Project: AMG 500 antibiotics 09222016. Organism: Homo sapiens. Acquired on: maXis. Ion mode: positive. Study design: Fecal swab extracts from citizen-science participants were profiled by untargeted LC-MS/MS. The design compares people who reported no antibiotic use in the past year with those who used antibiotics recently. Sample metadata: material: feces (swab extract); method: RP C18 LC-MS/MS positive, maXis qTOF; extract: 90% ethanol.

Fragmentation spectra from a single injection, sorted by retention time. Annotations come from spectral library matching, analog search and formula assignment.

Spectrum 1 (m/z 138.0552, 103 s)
(92.0492 0.10)[C6H6N+] (120.0442 1.00)[C7H6NO+] (133.0219 0.08) (138.0558 0.13)[C7H8NO2+ precursor]
Assignment: Ion formula C7H8NO2+; adduct and structure open. (p = 1.00)

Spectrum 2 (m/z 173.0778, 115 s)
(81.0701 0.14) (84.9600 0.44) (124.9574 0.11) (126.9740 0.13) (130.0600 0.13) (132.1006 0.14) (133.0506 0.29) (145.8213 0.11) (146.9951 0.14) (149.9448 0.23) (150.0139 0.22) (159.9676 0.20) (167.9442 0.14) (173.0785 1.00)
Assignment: No annotation.

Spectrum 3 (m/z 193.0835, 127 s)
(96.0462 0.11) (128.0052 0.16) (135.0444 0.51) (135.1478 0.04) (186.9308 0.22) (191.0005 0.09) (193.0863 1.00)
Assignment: Unknown.

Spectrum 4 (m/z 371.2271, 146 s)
(87.0452 0.06)[C4H7O2+] (89.0599 1.00)[C4H9O2+] (90.0645 0.09) (101.0633 0.03) (107.0696 0.05)[C4H11O3+] (133.0863 0.88)[C6H13O3+] (134.0881 0.10) (151.0963 0.02) (177.1123 0.26)[C8H17O4+] (178.1131 0.03) (186.1209 0.03) (221.1442 0.04) (327.2014 0.06)[C14H31O8+] (371.2255 0.21)[C16H35O9+ precursor]
Assignment: Ion formula C16H35O9+; adduct and structure open. (p = 0.99)

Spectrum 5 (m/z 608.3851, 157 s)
(87.0444 0.17)[C4H7O2+] (89.0603 1.00)[C4H9O2+] (103.0391 0.45) (131.0683 0.08) (133.0865 1.00)[C6H13O3+] (147.0656 0.08) (177.1121 0.57)[C8H17O4+] (191.0915 0.07) (221.1384 0.16)[C10H21O5+] (265.1645 0.10)[C12H25O6+] (309.1910 0.08)[C14H29O7+] (591.3568 0.81) (592.3615 0.20) (608.3857 0.45)[C26H58NO14+ precursor]
Assignment: Level 3: C26H54O14 | [M+NH4]+ | HO-PEG13-OH or isomer | OCCOCCOCCOCCOCCOCCOCCOCCOCCOCCOCCOCCOCCO

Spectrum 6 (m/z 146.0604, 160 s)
(91.0555 0.10) (117.0564 0.13)[C8H7N+•] (118.0656 1.00)[C8H8N+] (119.0679 0.04) (146.0602 0.59)[C9H8NO+ precursor]
Assignment: Ion formula C9H8NO+; adduct and structure open. (p = 1.00)

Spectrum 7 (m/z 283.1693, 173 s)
(97.0649 0.14)[C6H9O+] (119.0861 0.10)[C9H11+] (121.0647 0.42)[C8H9O+] (145.0622 0.18) (145.1024 0.12)[C11H13+] (147.0806 0.53)[C10H11O+] (158.0744 0.13) (159.0802 0.11)[C11H11O+] (161.0937 0.12) (171.0827 0.10) (173.0949 0.27) (187.1117 0.20)[C13H15O+] (265.1573 0.16) (283.1686 1.00)[C19H23O2+ precursor]
Assignment: Ion formula C19H23O2+; adduct and structure open. (p = 1.00).
Candidates, with the chance of each: CC12C=CC(=O)C=C1CCC1C2=CCC2(C)C(=O)CCC12 as [M+H]+, p=35%; CC12C=CC(=O)C=C1CCC1C2C(O)CC2(C)C(=O)CCC12 as [M+H-H2O]+, p=8%; something else, p=57%

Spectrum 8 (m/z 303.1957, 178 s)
(97.0648 0.16)[C6H9O+] (109.0657 0.06)[C7H9O+] (121.0656 0.11)[C8H9O+] (131.0854 0.04)[C10H11+] (135.0818 0.04) (143.0858 0.04)[C11H11+] (145.1026 0.04) (173.0969 0.04)[C12H13O+] (225.1619 0.04) (267.1750 0.17)[C19H23O+] (283.1678 0.11) (285.1835 0.37)[C19H25O2+] (286.1858 0.07) (303.1959 1.00)[C19H27O3+ precursor]
Assignment: Likely formula C19H26O3 ([M+H]+, ion C19H27O3+). (p = 0.95).
Candidates for C19H26O3 [M+H]+, with the chance of each: 4-Androsten-11beta-ol-3,17-dione, CC12CC(O)C3C(CCC4=CC(=O)CCC43C)C1CCC2=O, p=31%; 9alpha-hydroxy-androst-4-ene-3,17-dione, CC12CCC3(O)C(CCC4=CC(=O)CCC43C)C1CCC2=O, p=15%; 12beta-hydroxyandrost-4-ene-3,17-dione, CC12CCC(=O)C=C1CCC1C2CC(O)C2(C)C(=O)CCC12, p=13%; CC12CCC3C4(C)CCC(=O)C=C4CCC3(O)C1CCC2=O, p=10%; something else, p=31%

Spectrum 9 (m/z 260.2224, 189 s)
(88.0759 0.06)[C4H10NO+] (91.0565 0.02) (120.0687 0.02) (121.1056 0.02) (122.0706 0.02) (170.1858 0.02) (175.0907 0.02) (182.1862 0.02) (187.1113 0.01) (200.2016 0.02)[C12H26NO+] (214.2179 0.12)[C13H28NO+] (215.2223 0.03) (242.2110 0.05)[C14H28NO2+] (260.2227 1.00)[C14H30NO3+ precursor]
Assignment: Likely formula C14H29NO3 ([M+H]+, ion C14H30NO3+). (p = 0.96).
Candidates for C14H29NO3 [M+H]+, with the chance of each: CCCCCCCCCCNC(C(=O)O)C(C)O, p=6%; CCCCCCCCCCN(CCO)CC(=O)O (in silico), p=4%; something else, p=90%

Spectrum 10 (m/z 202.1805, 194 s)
(86.0605 0.02)[C4H8NO+] (156.1726 0.02) (174.1857 0.37)[C10H24NO+] (175.1896 0.02) (184.1701 0.16)[C11H22NO+] (202.1804 1.00)[C11H24NO2+ precursor]
Assignment: Likely formula C11H23NO2 ([M+H]+, ion C11H24NO2+). (p = 0.97).
Candidates for C11H23NO2 [M+H]+, with the chance of each: CCCCCCCCN(C=O)CCO (in silico), p=18%; something else, p=82%

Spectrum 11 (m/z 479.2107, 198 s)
(91.0548 0.12)[C7H7+] (117.0707 0.13)[C9H9+] (167.0862 0.14)[C13H11+] (181.1017 0.12)[C14H13+] (182.0969 0.58)[C13H12N+] (210.0927 0.21)[C14H12NO+] (211.1101 0.14)[C9H20ClO3+] (212.1086 0.24)[C14H14NO+] (238.1223 1.00) (239.1268 0.13) (268.1335 0.79)[C17H18NO2+] (269.1399 0.11)[C17H19NO2+•] (449.1982 0.30)[C27H30ClN2O2+] (479.2095 0.91)[C28H32ClN2O3+ precursor]
Assignment: Likely formula C28H31ClN2O3 ([M+H]+, ion C28H32ClN2O3+). Likely class: Benzene and substituted derivatives. (p = 0.96)

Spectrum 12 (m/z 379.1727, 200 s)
(79.0541 0.26)[C6H7+] (93.0690 0.41)[C7H9+] (121.1017 1.00)[C9H13+] (135.1169 0.39)[C10H15+] (177.1262 0.41)[C10H18NaO+] (223.0989 0.14) (237.0732 0.16)[C10H14NaO5+] (237.1468 0.52)[C12H22NaO3+] (259.1324 0.14) (301.1657 0.16)[C15H25O6+] (302.1730 0.18) (319.1506 0.77)[C16H24NaO5+] (321.1644 0.24) (379.1732 0.94)[C18H28NaO7+ precursor]
Assignment: Likely formula C18H28O7 ([M+Na]+, ion C18H28NaO7+). (p = 0.94)

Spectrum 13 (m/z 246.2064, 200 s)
(134.1049 0.03) (154.1621 0.02) (156.1759 0.06)[C10H22N+] (170.0007 0.02) (184.1694 1.00)[C11H22NO+] (185.1732 0.02) (199.1543 0.02) (218.2105 0.19)[C12H28NO2+] (219.2167 0.04) (246.2072 0.10)[C13H28NO3+ precursor]
Assignment: Likely formula C13H27NO3 ([M+H]+, ion C13H28NO3+). (p = 0.97).
Candidates for C13H27NO3 [M+H]+, with the chance of each: CCCCCCCCN(C=O)CCOCCO (in silico), p=16%; something else, p=84%

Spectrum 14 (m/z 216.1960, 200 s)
(87.0463 0.05) (156.1745 0.15)[C10H22N+] (174.1849 0.88)[C10H24NO+] (175.1892 0.05) (198.1850 0.15)[C12H24NO+] (216.1959 1.00)[C12H26NO2+ precursor]
Assignment: Likely formula C12H25NO2 ([M+H]+, ion C12H26NO2+). (p = 1.00).
Candidates for C12H25NO2 [M+H]+, with the chance of each: CCCCCCCCN(CCO)C(C)=O (in silico), p=20%; something else, p=80%

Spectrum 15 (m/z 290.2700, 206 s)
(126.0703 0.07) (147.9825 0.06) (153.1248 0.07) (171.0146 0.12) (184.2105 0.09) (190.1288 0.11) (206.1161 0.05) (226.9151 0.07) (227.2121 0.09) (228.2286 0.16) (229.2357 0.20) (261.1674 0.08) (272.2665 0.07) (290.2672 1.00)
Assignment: No annotation.

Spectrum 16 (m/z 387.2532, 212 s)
(91.0544 0.15)[C7H7+] (97.0645 0.15)[C6H9O+] (105.0697 0.12)[C8H9+] (119.0863 0.15)[C9H11+] (147.1173 0.71)[C11H15+] (148.1203 0.10) (173.0973 0.15)[C12H13O+] (187.1502 0.11) (323.2373 0.59)[C23H31O+] (333.2226 0.12)[C24H29O+] (351.2330 0.32)[C24H31O2+] (369.2429 1.00)[C24H33O3+] (370.2472 0.32) (387.2526 0.58)[C24H35O4+ precursor]
Assignment: Likely formula C24H34O4 ([M+H]+, ion C24H35O4+). (p = 0.92).
Candidates for C24H34O4 [M+H]+, with the chance of each: 3,12-Dioxochol-4-en-24-oic Acid, CC(CCC(=O)O)C1CCC2C3CCC4=CC(=O)CCC4(C)C3CC(=O)C12C, p=40%; CC12CCC(=O)C=C1CCC1C2CCC2(C)C1C1CCC1C2(O)CCC(=O)O, p=3%; something else, p=57%

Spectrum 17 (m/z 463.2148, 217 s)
(115.0543 0.02) (117.0704 0.06)[C9H9+] (118.0660 0.05)[C8H8N+] (146.0589 0.02) (196.1124 0.40)[C14H14N+] (197.1153 0.06) (224.1074 0.04) (252.1381 1.00)[C17H18NO+ from *CCC(C(=O)NC)(c1ccccc1)c1ccccc1] (253.1405 0.16) (463.2152 0.60)[C28H32ClN2O2+ precursor]
Assignment: C28H31ClN2O2, seen as [M+H]+; assigned to desmethyl loperamide, CNC(=O)C(CCN1CCC(O)(c2ccc(Cl)cc2)CC1)(c1ccccc1)c1ccccc1. Likely class: Benzene and substituted derivatives. (p = 0.98).
Candidates for C28H31ClN2O2 [M+H]+, with the chance of each: desmethyl loperamide, CNC(=O)C(CCN1CCC(O)(c2ccc(Cl)cc2)CC1)(c1ccccc1)c1ccccc1, p=98%; something else, p=2%

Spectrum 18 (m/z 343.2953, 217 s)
(81.0692 0.04) (85.1025 0.05) (97.0983 0.03) (121.0643 0.04) (135.1129 0.03) (145.0605 0.03) (183.1716 0.08) (205.7968 0.03) (240.1451 0.03) (240.2316 1.00)[C15H30NO+] (241.0314 0.03) (241.2352 0.19) (300.1723 0.03) (328.1774 0.03)
Assignment: Ion formula C19H39N2O3+; adduct and structure open. (p = 1.00)

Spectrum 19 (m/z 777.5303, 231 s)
(145.1017 0.08)[C11H13+] (147.1164 0.17)[C11H15+] (161.1319 0.06)[C12H17+] (171.1171 0.10)[C13H15+] (213.1623 0.05) (307.2400 0.05) (325.2524 0.51)[C23H33O+] (326.2556 0.10) (335.2341 0.07) (353.2454 0.21) (371.2578 1.00)[C24H35O3+] (372.2636 0.22) (389.2686 0.60)[C24H37O4+] (390.2704 0.15)
Assignment: Ion formula C48H73O8+; adduct and structure open. (p = 1.00)

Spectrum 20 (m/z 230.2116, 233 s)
(85.1017 0.01) (90.0554 0.01) (184.2059 0.02)[C12H26N+] (202.2170 0.35)[C12H28NO+] (203.2184 0.03) (212.2010 0.14)[C13H26NO+] (213.2051 0.02) (230.2113 1.00)[C13H28NO2+ precursor]
Assignment: Ion formula C13H28NO2+; adduct and structure open. (p = 1.00)

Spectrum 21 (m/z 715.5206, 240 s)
(79.0564 0.08) (87.0440 0.08)[C4H7O2+] (89.0595 0.11)[C4H9O2+] (105.0700 0.08)[C8H9+] (117.0913 1.00)[C6H13O2+] (133.0836 0.11) (175.1321 0.36)[C9H19O3+] (202.2184 0.25) (233.1767 0.14) (244.2305 0.21) (309.1918 0.09)[C14H29O7+] (349.1860 0.12)[C16H29O8+] (405.1762 0.15) (713.3317 0.15)
Assignment: Ion formula C36H75O13+; adduct and structure open. (p = 0.94).
Candidates for C36H74O13 [M+H]+, with the chance of each: PPG (12), CC(O)COC(C)COC(C)COC(C)COC(C)COC(C)COC(C)COC(C)COC(C)COC(C)COC(C)COC(C)CO, p=21%; CCCCCCCCCCCCOCCOCCOCCOCCOCCOCCOCCOCCOCCOCCOCCOCCO, p=5%; OCCCOCCCOCCCOCCCOCCCOCCCOCCCOCCCOCCCOCCCOCCCOCCCO, p=4%; something else, p=70%

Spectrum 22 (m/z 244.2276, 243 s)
(85.1017 0.05)[C6H13+] (95.0851 0.05)[C7H11+] (99.1159 0.05) (109.1019 0.09)[C8H13+] (123.1165 0.07)[C9H15+] (146.0987 0.05) (183.1699 0.07) (184.2072 0.08)[C12H26N+] (202.2164 0.47)[C12H28NO+] (203.2179 0.17) (226.2181 0.10)[C14H28NO+] (227.2012 0.24)[C14H27O2+] (232.1281 0.05) (244.2278 1.00)[C14H30NO2+ precursor]
Assignment: Ion formula C14H30NO2+; adduct and structure open. (p = 1.00)

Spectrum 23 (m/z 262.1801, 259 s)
(172.0726 0.02) (173.0865 0.02) (186.0919 0.02) (186.1241 0.01) (188.1073 0.02)[C12H14NO+] (201.1176 0.01) (214.1225 0.05)[C14H16NO+] (215.1265 0.02) (228.1399 0.02) (229.1467 0.32)[C15H19NO+•] (230.1509 0.05) (244.1700 0.40)[C16H22NO+] (245.1717 0.05) (262.1800 1.00)[C16H24NO2+ precursor]
Assignment: Likely formula C16H23NO2 ([M+H]+, ion C16H24NO2+). (p = 0.93)

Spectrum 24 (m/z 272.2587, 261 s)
(81.0703 0.07)[C6H9+] (85.1009 0.02) (86.0604 0.05)[C4H8NO+] (95.0852 0.20)[C7H11+] (100.0754 0.09)[C5H10NO+] (109.1007 0.10)[C8H13+] (151.1495 0.22) (254.2485 1.00)[C16H32NO+] (255.2536 0.09) (256.2513 0.03) (272.2581 0.66)[C16H34NO2+ precursor]
Assignment: Ion formula C16H34NO2+; adduct and structure open. (p = 1.00)

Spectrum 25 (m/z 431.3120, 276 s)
(97.1017 0.10)[C7H13+] (106.0509 1.00)[C3H8NO3+] (116.0319 0.19) (135.1191 0.16) (145.0613 0.78)[C5H9N2O3+] (163.0719 0.36)[C5H11N2O4+] (251.2343 0.16) (280.2630 0.24)[C18H34NO+] (298.2745 0.47)[C18H36NO2+] (308.2578 0.16)[C19H34NO2+] (326.2700 0.89)[C19H36NO3+] (327.2717 0.13) (395.2917 0.26)[C22H39N2O4+] (413.2993 0.54)[C22H41N2O5+]
Assignment: Likely formula C22H42N2O6 ([M+H]+, ion C22H43N2O6+). (p = 0.98).
Candidates for C22H42N2O6 [M+H]+, with the chance of each: N-3-hydroxy-13-methyl-hexadecanoyl glycyl-serine, CC(C)CCCCCCCCCCCC(O)CC(=O)NCC(=O)NC(CO)C(=O)O, p=46%; CCCCCCCCCCCCCCC(O)CC(=O)NCC(=O)NC(CO)C(=O)O (in silico), p=4%; something else, p=50%

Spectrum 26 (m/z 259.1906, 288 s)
(83.0486 0.14)[C5H7O+] (98.1088 0.05) (101.0598 0.52)[C5H9O2+ from *C(=O)OCCCC] (111.0449 0.38)[C6H7O2+] (117.0564 0.03) (129.0558 1.00)[C6H9O3+] (147.0669 0.42) (148.0670 0.06) (149.0707 0.04) (185.1195 0.37) (186.0838 0.04) (203.1293 0.09)[C10H19O4+ from *OC(=O)CCCCC(=O)OCCCC] (205.1000 0.03) (240.2342 0.05)
Assignment: dibutyladipate, C14H26O4, [M+H]+, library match (level 2). SMILES CCCCOC(=O)CCCCC(=O)OCCCC Isomers are not excluded.

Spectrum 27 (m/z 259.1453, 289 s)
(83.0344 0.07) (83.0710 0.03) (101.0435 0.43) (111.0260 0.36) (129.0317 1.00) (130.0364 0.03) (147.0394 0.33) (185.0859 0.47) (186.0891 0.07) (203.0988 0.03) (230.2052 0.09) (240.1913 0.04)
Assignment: No confident match or formula.

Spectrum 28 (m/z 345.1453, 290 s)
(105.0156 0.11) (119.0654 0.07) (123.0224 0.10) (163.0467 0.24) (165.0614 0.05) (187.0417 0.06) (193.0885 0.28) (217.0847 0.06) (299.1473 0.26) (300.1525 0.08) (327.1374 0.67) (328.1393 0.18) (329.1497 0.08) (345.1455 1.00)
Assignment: No annotation.

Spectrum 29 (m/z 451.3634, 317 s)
(85.1025 0.12) (89.0603 1.00) (99.1217 0.05) (127.1483 0.05)[C9H19+] (133.0872 0.51) (169.1937 0.07) (177.1133 0.29) (189.1321 0.05) (213.2234 0.07) (229.2116 0.05) (239.1444 0.07) (257.2451 0.05) (282.2794 0.05) (283.1723 0.24)
Assignment: Ion formula C24H51O7+; adduct and structure open. Another ion of the same compound would help confirm this. (p = 0.93)

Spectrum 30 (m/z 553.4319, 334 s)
(85.1022 0.15)[C6H13+] (89.0602 1.00)[C4H9O2+] (99.1175 0.11)[C7H15+] (107.0704 0.06)[C4H11O3+] (113.1327 0.06)[C8H17+] (117.0902 0.07)[C6H13O2+] (133.0864 0.96)[C6H13O3+] (177.1115 0.34)[C8H17O4+] (183.2113 0.13)[C13H27+] (221.1409 0.07) (227.2351 0.08) (271.2635 0.08)[C17H35O2+] (371.2296 0.13)[C16H35O9+] (553.4318 0.07)[C29H61O9+ precursor]
Assignment: Likely formula C29H60O9 ([M+H]+, ion C29H61O9+). Likely class: Organooxygen compounds. (p = 0.95).
Candidates for C29H60O9 [M+H]+, with the chance of each: CCCCCCCCCCCCCOCCOCCOCCOCCOCCOCCOCCOCCO, p=36%; CC(C)CCCCCCCCCCOCCOCCOCCOCCOCCOCCOCCOCCO, p=5%; something else, p=59%

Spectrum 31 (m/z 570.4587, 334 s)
(85.1008 0.17)[C6H13+] (89.0602 1.00)[C4H9O2+] (117.0919 0.13)[C6H13O2+] (133.0863 0.78)[C6H13O3+] (177.1115 0.53)[C8H17O4+] (183.2127 0.13) (227.2380 0.14)[C15H31O+] (271.2621 0.31)[C17H35O2+] (283.1779 0.12)[C15H25NO4+•] (315.2881 0.30) (371.2274 0.27)[C16H35O9+] (553.4297 0.79)[C29H61O9+] (554.4347 0.22) (570.4628 0.49)[C29H64NO9+ precursor]
Assignment: Likely formula C29H60O9 ([M+NH4]+, ion C29H64NO9+). (p = 0.94).
Candidates for C29H60O9 [M+NH4]+, with the chance of each: CCCCCCCCCCCCCOCCOCCOCCOCCOCCOCCOCCOCCO, p=33%; CC(C)CCCCCCCCCCOCCOCCOCCOCCOCCOCCOCCOCCO, p=7%; something else, p=60%

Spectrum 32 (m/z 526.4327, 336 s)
(85.1014 0.14)[C6H13+] (89.0605 1.00) (133.0862 0.99) (177.1123 0.43) (183.2118 0.14)[C13H27+] (221.1386 0.14) (271.2639 0.26)[C17H35O2+] (283.1758 0.09)[C12H27O7+] (315.2905 0.18) (327.2014 0.35)[C14H31O8+] (509.4075 0.87)[C27H57O8+] (510.4111 0.27) (524.3280 0.09) (526.4343 0.23)[C27H60NO8+ precursor]
Assignment: Likely formula C27H56O8 ([M+NH4]+, ion C27H60NO8+). Likely class: Organooxygen compounds. (p = 0.90).
Candidates for C27H56O8 [M+NH4]+, with the chance of each: CCCCCCCCCCCCCOCCOCCOCCOCCOCCOCCOCCO, p=23%; CC(C)CCCCCCCCCCOCCOCCOCCOCCOCCOCCOCCO, p=16%; something else, p=61%

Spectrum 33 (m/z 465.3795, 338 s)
(85.1014 0.11)[C6H13+] (89.0605 1.00) (90.0635 0.05) (99.1181 0.06) (117.0905 0.09)[C6H13O2+] (127.1477 0.05)[C9H19+] (133.0860 0.70) (165.0877 0.06) (177.1114 0.21) (183.2080 0.06) (195.1232 0.06)[C8H19O5+] (271.2633 0.05)[C17H35O2+] (283.1755 0.18)[C12H27O7+] (465.3777 0.10)[C25H53O7+ precursor]
Assignment: Likely formula C25H52O7 ([M+H]+, ion C25H53O7+). (p = 0.94).
Candidates for C25H52O7 [M+H]+, with the chance of each: CCCCCCCCCCCCCOCCOCCOCCOCCOCCOCCO, p=24%; CC(C)CCCCCCCCCCOCCOCCOCCOCCOCCOCCO, p=5%; something else, p=71%
